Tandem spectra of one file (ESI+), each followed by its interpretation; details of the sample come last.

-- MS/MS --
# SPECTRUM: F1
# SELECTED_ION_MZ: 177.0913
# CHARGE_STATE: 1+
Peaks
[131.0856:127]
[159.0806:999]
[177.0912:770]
The ion is C11H13O2+. RT 7.9 min.
Peak assignments: 131.0856 C10H11+ (CH2O2 lost); 159.0806 C11H11O+ (H2O lost); 177.0912 precursor

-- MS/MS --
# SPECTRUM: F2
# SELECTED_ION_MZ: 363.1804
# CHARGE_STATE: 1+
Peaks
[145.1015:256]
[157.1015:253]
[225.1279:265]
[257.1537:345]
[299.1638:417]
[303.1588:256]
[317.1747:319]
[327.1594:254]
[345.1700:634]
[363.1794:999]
C20H27O6+; most likely C20H26O6 as [M+H]+. No structure assigned. RT 8.3 min.
Peak assignments: 145.1015 C11H13+; 157.1015 C12H13+; 225.1279 C16H17O+; 257.1537 C17H21O2+; 299.1638 C19H23O3+ (CH2O2 + H2O lost); 303.1588 C18H23O4+ (C2H4O2 lost); 317.1747 C19H25O4+ (CH2O2 lost); 327.1594 C20H23O4+ (2 H2O lost); 345.1700 C20H25O5+ (H2O lost); 363.1794 precursor

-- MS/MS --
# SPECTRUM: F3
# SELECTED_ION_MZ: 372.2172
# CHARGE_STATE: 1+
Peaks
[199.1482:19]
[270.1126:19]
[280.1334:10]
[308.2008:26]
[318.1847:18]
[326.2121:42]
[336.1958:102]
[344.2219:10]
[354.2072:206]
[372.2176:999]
The ion is C22H30NO4+. RT 8.2 min.
Peak assignments: 199.1482 C15H19+; 270.1126 C16H16NO3+; 308.2008 C21H26NO+ (CH2O2 + H2O lost); 318.1847 C22H24NO+ (3 H2O lost); 326.2121 C21H28NO2+ (CH2O2 lost); 336.1958 C22H26NO2+ (2 H2O lost); 344.2219 C21H30NO3+ (CO lost); 354.2072 C22H28NO3+ (H2O lost); 372.2176 precursor

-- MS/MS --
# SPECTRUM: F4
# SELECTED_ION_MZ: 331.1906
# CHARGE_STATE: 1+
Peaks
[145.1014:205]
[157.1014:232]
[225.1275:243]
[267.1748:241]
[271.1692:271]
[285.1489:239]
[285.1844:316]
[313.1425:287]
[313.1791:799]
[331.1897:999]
The ion is C20H27O4+. RT 8.3 min.
Peak assignments: 145.1014 C11H13+; 157.1014 C12H13+; 225.1275 C16H17O+; 267.1748 C19H23O+ (CH2O2 + H2O lost); 271.1692 C18H23O2+ (C2H4O2 lost); 285.1489 C18H21O3+ (C2H6O lost); 285.1844 C19H25O2+ (CH2O2 lost); 313.1791 C20H25O3+ (H2O lost); 331.1897 precursor

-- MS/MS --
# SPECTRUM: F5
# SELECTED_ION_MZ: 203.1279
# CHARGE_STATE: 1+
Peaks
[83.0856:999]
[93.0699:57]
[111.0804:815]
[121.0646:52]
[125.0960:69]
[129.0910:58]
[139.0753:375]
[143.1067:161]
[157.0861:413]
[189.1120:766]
C10H19O4+; most likely C10H18O4 as [M+H]+. No structure assigned. Class: Fatty Acyls. RT 8.2 min.
Peak assignments: 83.0856 C6H11+; 93.0699 C7H9+; 111.0804 C7H11O+ (C3H8O3 lost); 121.0646 C8H9O+ (C2H10O3 lost); 125.0960 C8H13O+ (C2H6O3 lost); 129.0910 C7H13O2+ (C3H6O2 lost); 139.0753 C8H11O2+ (C2H8O2 lost); 143.1067 C8H15O2+ (C2H4O2 lost); 157.0861 C8H13O3+ (C2H6O lost); 189.1120 C9H17O4+ (CH2 lost)
Possible structures for C10H18O4 [M+H]+ (probability): 8-ethoxy-8-oxooctanoic acid, CCOC(=O)CCCCCCC(=O)O, p=18%; Dimethyl suberate, COC(=O)CCCCCCC(=O)OC, p=13%; Sebacic acid, O=C(O)CCCCCCCCC(=O)O, p=9%; COC(=O)CCCCCCCC(=O)O, p=8%; other, p=52%

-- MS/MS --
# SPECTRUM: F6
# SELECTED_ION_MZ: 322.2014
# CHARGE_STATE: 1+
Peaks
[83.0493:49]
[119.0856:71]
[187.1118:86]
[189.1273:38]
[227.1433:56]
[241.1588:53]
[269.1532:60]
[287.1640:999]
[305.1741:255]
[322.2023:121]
C18H28NO4+; most likely C18H24O4 as [M+NH4]+. No structure assigned. RT 8.5 min.
Peak assignments: 83.0493 C5H7O+; 119.0856 C9H11+; 187.1118 C13H15O+; 227.1433 C16H19O+ (C2H9NO3 lost); 241.1588 C17H21O+ (CH7NO3 lost); 269.1532 C18H21O2+ (2 H2O + NH3 lost); 287.1640 C18H23O3+ (H2O + NH3 lost); 305.1741 C18H25O4+ (NH3 lost); 322.2023 precursor
Possible structures for C18H24O4 [M+NH4]+ (probability): CC1=CC(=O)C(C)(CCC(=O)O)C2C3CC4CC12CC4(C)O3, p=14%; CC(C=CC1(O)C(C)=C(C2CC2)C(=O)CC1(C)C)=CC(=O)O, p=13%; C=CCC1=C(C)C(O)(C=CC(C)=CC(=O)O)C(C)(C)CC1=O, p=6%; CC12CCC34CC3(CC(=O)O)C(=O)CCC4C1(C)CCC2=O, p=6%; other, p=61%

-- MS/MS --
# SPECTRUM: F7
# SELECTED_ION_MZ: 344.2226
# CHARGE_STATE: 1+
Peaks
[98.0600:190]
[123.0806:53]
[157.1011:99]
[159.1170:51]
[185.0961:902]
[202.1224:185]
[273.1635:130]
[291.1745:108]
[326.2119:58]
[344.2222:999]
The ion is C21H30NO3+. RT 8.2 min.
Peak assignments: 98.0600 C5H8NO+; 123.0806 C8H11O+; 157.1011 C12H13+; 159.1170 C12H15+; 185.0961 C13H13O+; 202.1224 C13H16NO+; 273.1635 C21H21+ (H9NO3 lost); 291.1745 C21H23O+ (2 H2O + NH3 lost); 326.2119 C21H28NO2+ (H2O lost); 344.2222 precursor

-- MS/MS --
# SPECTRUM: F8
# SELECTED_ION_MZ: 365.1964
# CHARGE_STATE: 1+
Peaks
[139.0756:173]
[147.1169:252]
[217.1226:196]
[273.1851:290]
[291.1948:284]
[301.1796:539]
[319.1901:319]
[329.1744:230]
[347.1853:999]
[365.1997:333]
The ion is C20H29O6+. RT 8.1 min.
Peak assignments: 139.0756 C8H11O2+; 147.1169 C11H15+; 217.1226 C14H17O2+; 273.1851 C18H25O2+ (C2H4O4 lost); 291.1948 C18H27O3+ (C2H2O3 lost); 301.1796 C19H25O3+ (CH2O2 + H2O lost); 319.1901 C19H27O4+ (CH2O2 lost); 329.1744 C20H25O4+ (2 H2O lost); 347.1853 C20H27O5+ (H2O lost); 365.1997 precursor

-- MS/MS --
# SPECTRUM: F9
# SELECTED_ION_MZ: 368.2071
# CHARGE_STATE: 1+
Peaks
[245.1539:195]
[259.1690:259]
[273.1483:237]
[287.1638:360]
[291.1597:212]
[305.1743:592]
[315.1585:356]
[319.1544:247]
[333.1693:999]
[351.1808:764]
C19H30NO6+; most likely C19H26O6 as [M+NH4]+. No structure assigned. RT 7.9 min.
Peak assignments: 245.1539 C16H21O2+; 259.1690 C17H23O2+; 273.1483 C17H21O3+ (C2H9NO3 lost); 287.1638 C18H23O3+ (CH7NO3 lost); 291.1597 C17H23O4+ (C2H7NO2 lost); 305.1743 C18H25O4+ (CH5NO2 lost); 315.1585 C19H23O4+ (2 H2O + NH3 lost); 319.1544 C18H23O5+ (CH7NO lost); 333.1693 C19H25O5+ (H2O + NH3 lost); 351.1808 C19H27O6+ (NH3 lost)

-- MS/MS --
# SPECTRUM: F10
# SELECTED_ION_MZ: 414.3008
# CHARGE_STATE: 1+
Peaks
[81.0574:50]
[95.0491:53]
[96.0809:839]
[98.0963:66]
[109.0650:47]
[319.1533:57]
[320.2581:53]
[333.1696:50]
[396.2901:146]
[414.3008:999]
The ion is C26H40NO3+. RT 8.0 min.
Peak assignments: 95.0491 C6H7O+; 96.0809 C6H10N+; 98.0963 C6H12N+; 109.0650 C7H9O+; 320.2581 C20H34NO2+ (C6H6O lost); 396.2901 C26H38NO2+ (H2O lost); 414.3008 precursor

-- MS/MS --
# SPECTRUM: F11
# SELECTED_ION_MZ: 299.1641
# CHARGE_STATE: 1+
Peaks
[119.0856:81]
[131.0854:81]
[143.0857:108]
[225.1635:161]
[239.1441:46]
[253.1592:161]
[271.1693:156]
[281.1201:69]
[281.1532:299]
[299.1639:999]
The ion is C19H23O3+. RT 8.3 min.
Peak assignments: 119.0856 C9H11+; 131.0854 C10H11+; 143.0857 C11H11+; 225.1635 C17H21+ (C2H2O3 lost); 239.1441 C17H19O+ (C2H4O2 lost); 253.1592 C18H21O+ (CH2O2 lost); 271.1693 C18H23O2+ (CO lost); 281.1532 C19H21O2+ (H2O lost); 299.1639 precursor

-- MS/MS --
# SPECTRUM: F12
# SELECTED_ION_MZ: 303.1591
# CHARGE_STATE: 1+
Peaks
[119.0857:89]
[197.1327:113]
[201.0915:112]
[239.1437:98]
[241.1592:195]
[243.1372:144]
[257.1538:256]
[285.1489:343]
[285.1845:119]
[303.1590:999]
The ion is C18H23O4+. RT 7.9 min.
Peak assignments: 119.0857 C9H11+; 197.1327 C15H17+; 201.0915 C13H13O2+; 239.1437 C17H19O+ (CH2O2 + H2O lost); 241.1592 C17H21O+ (CH2O3 lost); 243.1372 C16H19O2+ (C2H4O2 lost); 257.1538 C17H21O2+ (CH2O2 lost); 285.1489 C18H21O3+ (H2O lost); 303.1590 precursor

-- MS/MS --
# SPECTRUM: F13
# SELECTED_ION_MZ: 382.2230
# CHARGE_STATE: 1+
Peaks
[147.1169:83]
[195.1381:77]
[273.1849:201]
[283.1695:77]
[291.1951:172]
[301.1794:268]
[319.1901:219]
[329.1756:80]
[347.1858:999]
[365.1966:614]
C20H32NO6+; most likely C20H28O6 as [M+NH4]+. No structure assigned. RT 8.1 min.
Peak assignments: 147.1169 C11H15+; 195.1381 C12H19O2+; 273.1849 C18H25O2+; 283.1695 C19H23O2+ (CH9NO4 lost); 291.1951 C18H27O3+ (C2H5NO3 lost); 301.1794 C19H25O3+ (CH7NO3 lost); 319.1901 C19H27O4+ (CH5NO2 lost); 329.1756 C20H25O4+ (2 H2O + NH3 lost); 347.1858 C20H27O5+ (H2O + NH3 lost); 365.1966 C20H29O6+ (NH3 lost)

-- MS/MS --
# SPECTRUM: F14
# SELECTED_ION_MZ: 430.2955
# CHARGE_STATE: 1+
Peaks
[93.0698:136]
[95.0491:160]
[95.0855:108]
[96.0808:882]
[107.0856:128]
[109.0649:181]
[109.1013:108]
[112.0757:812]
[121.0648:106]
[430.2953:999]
The ion is C26H40NO4+. RT 8.2 min.
Peak assignments: 93.0698 C7H9+; 95.0491 C6H7O+; 95.0855 C7H11+; 96.0808 C6H10N+; 107.0856 C8H11+; 109.0649 C7H9O+; 109.1013 C8H13+; 112.0757 C6H10NO+; 121.0648 C8H9O+; 430.2953 precursor

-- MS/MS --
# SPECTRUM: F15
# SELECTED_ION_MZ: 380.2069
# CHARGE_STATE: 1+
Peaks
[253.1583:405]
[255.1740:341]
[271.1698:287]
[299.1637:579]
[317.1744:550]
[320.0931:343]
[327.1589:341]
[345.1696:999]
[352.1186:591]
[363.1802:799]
C20H30NO6+; most likely C20H26O6 as [M+NH4]+. No structure assigned. RT 8.1 min.
Peak assignments: 253.1583 C18H21O+; 255.1740 C18H23O+; 271.1698 C18H23O2+; 299.1637 C19H23O3+ (CH7NO3 lost); 317.1744 C19H25O4+ (CH5NO2 lost); 327.1589 C20H23O4+ (2 H2O + NH3 lost); 345.1696 C20H25O5+ (H2O + NH3 lost); 363.1802 C20H27O6+ (NH3 lost)

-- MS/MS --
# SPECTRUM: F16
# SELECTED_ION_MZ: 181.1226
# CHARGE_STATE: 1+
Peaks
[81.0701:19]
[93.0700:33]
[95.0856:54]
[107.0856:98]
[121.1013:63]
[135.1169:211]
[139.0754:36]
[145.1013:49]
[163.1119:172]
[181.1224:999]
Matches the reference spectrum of Dihydroactinidiolide. Formula C11H16O2, ion [M+H]+, structure CC1(C)CCCC2(C)OC(=O)C=C12. Belongs to Organoheterocyclic compounds > Benzofurans. RT 7.9 min.
Peak assignments: 81.0701 C6H9+; 93.0700 C7H9+ (C4H8O2 lost); 95.0856 C7H11+ (C4H6O2 lost); 107.0856 C8H11+ (C3H6O2 lost); 121.1013 C9H13+ (C2H4O2 lost); 135.1169 C10H15+ (CH2O2 lost); 139.0754 C8H11O2+ (C3H6 lost); 145.1013 C11H13+ (2 H2O lost); 163.1119 C11H15O+ (H2O lost); 181.1224 precursor

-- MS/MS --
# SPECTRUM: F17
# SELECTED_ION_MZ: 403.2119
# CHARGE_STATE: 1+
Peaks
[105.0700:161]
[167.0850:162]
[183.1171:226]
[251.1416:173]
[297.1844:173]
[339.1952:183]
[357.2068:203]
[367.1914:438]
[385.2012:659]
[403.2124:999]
The ion is C23H31O6+. RT 8.4 min.
Peak assignments: 105.0700 C8H9+; 167.0850 C13H11+; 183.1171 C14H15+; 297.1844 C20H25O2+; 339.1952 C22H27O3+ (CH2O2 + H2O lost); 357.2068 C22H29O4+ (CH2O2 lost); 367.1914 C23H27O4+ (2 H2O lost); 385.2012 C23H29O5+ (H2O lost); 403.2124 precursor

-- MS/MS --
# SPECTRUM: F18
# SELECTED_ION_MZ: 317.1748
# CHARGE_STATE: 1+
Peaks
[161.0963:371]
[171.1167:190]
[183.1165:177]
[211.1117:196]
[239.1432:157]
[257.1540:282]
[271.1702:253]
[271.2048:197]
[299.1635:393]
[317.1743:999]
The ion is C19H25O4+. RT 8.3 min.
Peak assignments: 161.0963 C11H13O+; 171.1167 C13H15+; 183.1165 C14H15+; 211.1117 C15H15O+; 239.1432 C17H19O+ (C2H6O3 lost); 257.1540 C17H21O2+ (C2H4O2 lost); 271.1702 C18H23O2+ (CH2O2 lost); 299.1635 C19H23O3+ (H2O lost); 317.1743 precursor

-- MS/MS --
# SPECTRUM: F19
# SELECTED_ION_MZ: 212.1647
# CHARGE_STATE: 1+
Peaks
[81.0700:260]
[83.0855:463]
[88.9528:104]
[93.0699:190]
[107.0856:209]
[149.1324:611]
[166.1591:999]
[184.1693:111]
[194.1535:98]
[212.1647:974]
The ion is C12H22NO2+. RT 8.3 min.
Peak assignments: 81.0700 C6H9+; 83.0855 C6H11+; 93.0699 C7H9+; 107.0856 C8H11+; 149.1324 C11H17+ (CH5NO2 lost); 166.1591 C11H20N+ (CH2O2 lost); 184.1693 C11H22NO+ (CO lost); 194.1535 C12H20NO+ (H2O lost); 212.1647 precursor

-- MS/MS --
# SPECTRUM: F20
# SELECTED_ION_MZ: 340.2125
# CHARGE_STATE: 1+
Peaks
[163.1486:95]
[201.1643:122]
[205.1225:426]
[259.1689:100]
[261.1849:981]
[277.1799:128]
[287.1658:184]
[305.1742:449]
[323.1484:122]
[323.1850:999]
C18H30NO5+; most likely C18H26O5 as [M+NH4]+. No structure assigned. RT 8.1 min.
Peak assignments: 163.1486 C12H19+; 201.1643 C15H21+; 205.1225 C13H17O2+; 259.1689 C17H23O2+ (CH7NO3 lost); 261.1849 C17H25O2+ (CH5NO3 lost); 277.1799 C17H25O3+ (CH5NO2 lost); 305.1742 C18H25O4+ (H2O + NH3 lost); 323.1850 C18H27O5+ (NH3 lost)

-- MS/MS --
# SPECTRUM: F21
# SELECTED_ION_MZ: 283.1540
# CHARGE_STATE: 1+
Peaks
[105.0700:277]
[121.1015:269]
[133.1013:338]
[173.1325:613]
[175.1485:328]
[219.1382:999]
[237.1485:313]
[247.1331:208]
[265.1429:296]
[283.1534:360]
C15H23O5+; most likely C15H22O5 as [M+H]+. No structure assigned. RT 8.4 min.
Peak assignments: 105.0700 C8H9+; 121.1015 C9H13+; 133.1013 C10H13+; 173.1325 C13H17+; 175.1485 C13H19+; 219.1382 C14H19O2+ (CH2O2 + H2O lost); 237.1485 C14H21O3+ (CH2O2 lost); 247.1331 C15H19O3+ (2 H2O lost); 265.1429 C15H21O4+ (H2O lost); 283.1534 precursor

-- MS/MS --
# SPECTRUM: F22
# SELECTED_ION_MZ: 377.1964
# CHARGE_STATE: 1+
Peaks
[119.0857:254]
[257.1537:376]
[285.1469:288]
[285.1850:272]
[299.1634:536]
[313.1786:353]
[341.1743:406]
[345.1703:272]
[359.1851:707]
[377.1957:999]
C21H29O6+; most likely C21H28O6 as [M+H]+. No structure assigned. RT 8.2 min.
Peak assignments: 119.0857 C9H11+; 257.1537 C17H21O2+; 285.1850 C19H25O2+ (C2H4O4 lost); 299.1634 C19H23O3+ (C2H6O3 lost); 313.1786 C20H25O3+ (CH2O2 + H2O lost); 341.1743 C21H25O4+ (2 H2O lost); 345.1703 C20H25O5+ (CH4O lost); 359.1851 C21H27O5+ (H2O lost); 377.1957 precursor

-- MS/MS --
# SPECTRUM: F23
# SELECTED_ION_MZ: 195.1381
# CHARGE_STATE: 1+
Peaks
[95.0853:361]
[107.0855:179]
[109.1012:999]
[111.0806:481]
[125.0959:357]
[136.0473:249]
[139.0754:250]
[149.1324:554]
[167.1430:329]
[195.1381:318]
The ion is C12H19O2+. RT 8.5 min.
Peak assignments: 95.0853 C7H11+; 107.0855 C8H11+ (C4H8O2 lost); 109.1012 C8H13+ (C4H6O2 lost); 111.0806 C7H11O+ (C5H8O lost); 125.0959 C8H13O+ (C4H6O lost); 139.0754 C8H11O2+ (C4H8 lost); 149.1324 C11H17+ (CH2O2 lost); 167.1430 C11H19O+ (CO lost); 195.1381 precursor

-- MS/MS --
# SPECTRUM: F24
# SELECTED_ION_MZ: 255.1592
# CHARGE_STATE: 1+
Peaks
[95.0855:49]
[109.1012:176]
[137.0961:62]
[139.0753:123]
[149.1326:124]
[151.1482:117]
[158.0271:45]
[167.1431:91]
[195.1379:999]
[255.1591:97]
C14H23O4+; most likely C14H22O4 as [M+H]+. No structure assigned. RT 8.4 min.
Peak assignments: 95.0855 C7H11+; 109.1012 C8H13+; 137.0961 C9H13O+; 139.0753 C8H11O2+; 149.1326 C11H17+; 151.1482 C11H19+; 167.1431 C11H19O+ (C3H4O3 lost); 195.1379 C12H19O2+ (C2H4O2 lost); 255.1591 precursor

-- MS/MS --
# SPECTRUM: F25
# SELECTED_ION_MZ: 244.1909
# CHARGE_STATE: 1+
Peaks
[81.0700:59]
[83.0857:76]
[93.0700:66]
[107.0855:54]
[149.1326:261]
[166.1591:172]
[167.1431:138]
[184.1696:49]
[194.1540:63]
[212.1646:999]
C13H26NO3+; most likely C13H25NO3 as [M+H]+. No structure assigned. Class: Fatty Acyls. RT 8.3 min.
Peak assignments: 81.0700 C6H9+; 83.0857 C6H11+; 93.0700 C7H9+; 107.0855 C8H11+; 149.1326 C11H17+ (C2H9NO3 lost); 166.1591 C11H20N+ (C2H6O3 lost); 167.1431 C11H19O+ (C2H7NO2 lost); 184.1696 C11H22NO+ (C2H4O2 lost); 194.1540 C12H20NO+ (CH6O2 lost); 212.1646 C12H22NO2+ (CH4O lost)

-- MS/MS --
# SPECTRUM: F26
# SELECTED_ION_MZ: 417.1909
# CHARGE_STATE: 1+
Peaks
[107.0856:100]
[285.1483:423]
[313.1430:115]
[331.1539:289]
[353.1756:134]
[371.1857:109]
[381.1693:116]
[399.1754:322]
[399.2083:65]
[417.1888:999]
The ion is C23H29O7+. RT 8.0 min.
Peak assignments: 107.0856 C8H11+; 285.1483 C18H21O3+; 313.1430 C19H21O4+; 331.1539 C19H23O5+ (C4H6O2 lost); 353.1756 C22H25O4+ (CH2O2 + H2O lost); 371.1857 C22H27O5+ (CH2O2 lost); 381.1693 C23H25O5+ (2 H2O lost); 417.1888 precursor

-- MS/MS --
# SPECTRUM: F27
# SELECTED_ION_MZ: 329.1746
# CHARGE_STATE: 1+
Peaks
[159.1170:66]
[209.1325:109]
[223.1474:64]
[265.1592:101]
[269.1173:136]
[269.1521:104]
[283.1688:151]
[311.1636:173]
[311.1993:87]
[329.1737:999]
The ion is C20H25O4+. RT 8.3 min.
Peak assignments: 159.1170 C12H15+; 209.1325 C16H17+; 223.1474 C17H19+; 265.1592 C19H21O+ (CH2O2 + H2O lost); 269.1173 C17H17O3+ (C3H8O lost); 283.1688 C19H23O2+ (CH2O2 lost); 311.1636 C20H23O3+ (H2O lost); 329.1737 precursor

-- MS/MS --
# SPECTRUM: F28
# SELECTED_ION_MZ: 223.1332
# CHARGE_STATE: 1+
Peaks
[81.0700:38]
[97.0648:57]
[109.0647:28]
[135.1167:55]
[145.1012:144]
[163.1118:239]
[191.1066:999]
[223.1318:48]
The ion is C13H19O3+. RT 8.2 min.
Peak assignments: 97.0648 C6H9O+; 135.1167 C10H15+ (C3H4O3 lost); 145.1012 C11H13+ (C2H6O3 lost); 163.1118 C11H15O+ (C2H4O2 lost); 191.1066 C12H15O2+ (CH4O lost); 223.1318 precursor

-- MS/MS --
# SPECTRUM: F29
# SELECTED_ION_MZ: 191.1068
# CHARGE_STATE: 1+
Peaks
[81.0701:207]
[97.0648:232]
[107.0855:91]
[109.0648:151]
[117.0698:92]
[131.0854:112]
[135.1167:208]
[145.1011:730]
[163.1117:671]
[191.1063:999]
The ion is C12H15O2+. RT 8.2 min.
Peak assignments: 81.0701 C6H9+; 97.0648 C6H9O+ (C6H6O lost); 107.0855 C8H11+ (C4H4O2 lost); 109.0648 C7H9O+ (C5H6O lost); 117.0698 C9H9+ (C3H6O2 lost); 131.0854 C10H11+ (C2H4O2 lost); 135.1167 C10H15+ (C2O2 lost); 145.1011 C11H13+ (CH2O2 lost); 163.1117 C11H15O+ (CO lost); 191.1063 precursor

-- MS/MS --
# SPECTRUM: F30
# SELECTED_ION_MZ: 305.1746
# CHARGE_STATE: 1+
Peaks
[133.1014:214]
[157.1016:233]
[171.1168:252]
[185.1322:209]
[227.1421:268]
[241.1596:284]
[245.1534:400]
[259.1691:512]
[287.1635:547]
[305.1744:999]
The ion is C18H25O4+. RT 8.2 min.
Peak assignments: 133.1014 C10H13+; 157.1016 C12H13+; 171.1168 C13H15+; 185.1322 C14H17+; 227.1421 C16H19O+ (C2H6O3 lost); 241.1596 C17H21O+ (CH2O2 + H2O lost); 245.1534 C16H21O2+ (C2H4O2 lost); 259.1691 C17H23O2+ (CH2O2 lost); 287.1635 C18H23O3+ (H2O lost); 305.1744 precursor

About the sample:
Source given for the study: environmental samples
Instrument: Q Exactive
Method: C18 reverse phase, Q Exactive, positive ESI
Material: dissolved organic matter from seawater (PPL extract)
Extract: solid phase extraction (PPL), methanol
Project: Lab ETNP 2017 and 2018
Tags: DOM, marine metabolomes
